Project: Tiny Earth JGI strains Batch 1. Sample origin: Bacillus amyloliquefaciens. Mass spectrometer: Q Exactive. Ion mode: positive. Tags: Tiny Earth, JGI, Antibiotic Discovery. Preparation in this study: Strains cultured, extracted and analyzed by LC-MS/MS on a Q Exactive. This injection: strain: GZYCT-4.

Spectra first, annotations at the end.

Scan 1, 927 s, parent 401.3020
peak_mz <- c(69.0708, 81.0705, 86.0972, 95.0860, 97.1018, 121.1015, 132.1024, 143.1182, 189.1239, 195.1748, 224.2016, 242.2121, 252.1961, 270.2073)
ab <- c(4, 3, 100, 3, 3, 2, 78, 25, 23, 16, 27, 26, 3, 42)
assignment <- c("C5H9+", NA, "C5H12N+", NA, NA, NA, "C6H14NO2+", "C7H15N2O+", "C8H17N2O3+", "C13H23O+", "C14H26NO+ (C7H15NO4 lost)", "C14H28NO2+ (C7H13NO3 lost)", NA, "C15H28NO3+ (C6H13NO2 lost)")
Scan 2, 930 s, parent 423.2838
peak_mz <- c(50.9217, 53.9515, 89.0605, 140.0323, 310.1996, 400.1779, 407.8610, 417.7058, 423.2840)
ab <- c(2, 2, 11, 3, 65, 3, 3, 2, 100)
assignment <- c(NA, NA, NA, "C4H7NNaO3+", "C15H29NNaO4+ (C6H11NO lost)", NA, NA, NA, "precursor")
Scan 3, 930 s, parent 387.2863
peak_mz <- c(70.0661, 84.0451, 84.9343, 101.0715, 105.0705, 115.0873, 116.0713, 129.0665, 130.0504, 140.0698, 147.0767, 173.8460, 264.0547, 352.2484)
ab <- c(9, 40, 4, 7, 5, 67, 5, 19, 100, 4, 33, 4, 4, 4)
assignment <- c("C4H8N+", "C4H6NO+", NA, "C4H9N2O+", "C8H9+", "C5H11N2O+", "C5H10NO2+", "C5H9N2O2+", "C5H8NO3+", NA, "C5H11N2O3+", NA, NA, NA)
Scan 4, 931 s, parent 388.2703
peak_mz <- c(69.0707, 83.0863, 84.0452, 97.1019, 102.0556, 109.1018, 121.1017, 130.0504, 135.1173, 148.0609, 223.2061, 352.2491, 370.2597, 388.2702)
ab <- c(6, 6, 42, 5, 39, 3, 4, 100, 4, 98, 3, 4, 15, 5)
assignment <- c("C5H9+", "C6H11+", "C4H6NO+", "C7H13+", "C4H8NO2+", NA, NA, "C5H8NO3+", "C10H15+", "C5H10NO4+", NA, NA, "C20H36NO5+ (H2O lost)", "precursor")
Scan 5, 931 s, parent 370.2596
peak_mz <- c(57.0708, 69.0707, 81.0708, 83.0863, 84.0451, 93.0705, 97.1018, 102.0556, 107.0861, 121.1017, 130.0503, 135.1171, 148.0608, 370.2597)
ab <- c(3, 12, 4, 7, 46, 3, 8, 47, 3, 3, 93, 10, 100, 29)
assignment <- c(NA, "C5H9+", NA, "C6H11+", "C4H6NO+", NA, "C7H13+", "C4H8NO2+", NA, NA, "C5H8NO3+", "C10H15+", "C5H10NO4+", "precursor")
Scan 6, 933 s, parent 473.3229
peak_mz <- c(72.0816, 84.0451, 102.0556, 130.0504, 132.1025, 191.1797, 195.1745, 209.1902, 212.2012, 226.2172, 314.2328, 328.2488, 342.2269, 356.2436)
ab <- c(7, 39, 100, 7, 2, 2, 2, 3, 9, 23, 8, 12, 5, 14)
assignment <- c("C4H10N+", "C4H6NO+", "C4H8NO2+", "C5H8NO3+", NA, NA, NA, NA, "C13H26NO+", "C14H28NO+", NA, "C18H34NO4+ (C6H11NO3 lost)", NA, "C19H34NO5+ (C5H11NO2 lost)")
Scan 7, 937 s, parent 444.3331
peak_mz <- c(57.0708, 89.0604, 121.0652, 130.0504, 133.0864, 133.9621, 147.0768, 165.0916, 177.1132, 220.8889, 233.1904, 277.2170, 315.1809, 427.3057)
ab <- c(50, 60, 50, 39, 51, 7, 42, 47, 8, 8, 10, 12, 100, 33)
assignment <- c("C4H9+", NA, "C8H9O+", NA, NA, NA, NA, "C10H13O2+", NA, NA, "C16H25O+", NA, "C16H27O6+ (C8H19N lost)", NA)
Scan 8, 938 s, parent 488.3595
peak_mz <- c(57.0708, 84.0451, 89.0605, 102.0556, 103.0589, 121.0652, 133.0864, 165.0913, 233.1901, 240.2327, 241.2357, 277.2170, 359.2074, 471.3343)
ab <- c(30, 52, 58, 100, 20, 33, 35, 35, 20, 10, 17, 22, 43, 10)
assignment <- c("C4H9+", NA, NA, NA, NA, "C8H9O+", NA, "C10H13O2+", "C16H25O+", "C15H30NO+", NA, NA, "C18H31O7+ (C8H19N lost)", "C26H47O7+ (NH3 lost)")

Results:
1 (401.3020): C21H41N2O5+; most likely C21H40N2O5 as [M+H]+. No structure assigned. (p = 0.99)
2 (423.2838): C21H40N2NaO5+; most likely C21H40N2O5 as [M+Na]+. No structure assigned. Class: Carboxylic acids and derivatives. This ion alone may not settle the call.
3 (387.2863): C20H39N2O5+; most likely C20H38N2O5 as [M+H]+. No structure assigned. Class: Carboxylic acids and derivatives. (p = 0.94)
4 (388.2703): C20H38NO6+; most likely C20H37NO6 as [M+H]+. No structure assigned.
5 (370.2596): Composition C20H36NO5+; not identified further.
6 (473.3229): C24H45N2O7+; most likely C24H44N2O7 as [M+H]+. No structure assigned.
Possible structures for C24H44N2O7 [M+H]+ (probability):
  0.14 CCCCCCCCCCCC(O)CC(=O)NC(CCC(=O)O)C(=O)NC(C(=O)O)C(C)C (in silico)
  0.03 CCCCCCCCCCCC(O)CC(=O)NC(C(=O)NC(CCC(=O)O)C(=O)O)C(C)C (in silico)
  0.83 not listed
7 (444.3331): Composition C24H46NO6+; not identified further.
8 (488.3595): Composition C26H50NO7+; not identified further. (p = 1.00)
